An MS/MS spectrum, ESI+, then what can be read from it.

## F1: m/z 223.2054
(91.053 4) (C7H7+)
(95.081 5)
(99.079 4) (C6H11O+)
(109.102 13) (C8H13+)
(111.078 7)
(111.118 4) (C8H15+)
(123.116 9) (C9H15+)
(149.136 11)
(177.123 3)
(177.165 3) (C13H21+)
(205.157 3)
(205.194 35) (C15H25+)
(207.137 3)
(223.205 100) (precursor)
Result: Ion C15H27O+, likely [M+H]+ of C15H26O; structure open. Estimated probability 0.94. tR 6.9 min.

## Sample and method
Organism: Homo sapiens
Instrument: maXis
Preparation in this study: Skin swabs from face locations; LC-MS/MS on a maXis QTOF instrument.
This injection: material: facial skin swab; treatment: Colgate facial cleanser; time: day 1, 4 hours after first use
Project: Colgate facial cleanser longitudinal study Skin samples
Keywords: Facial cleanser, skin, temporal
MassIVE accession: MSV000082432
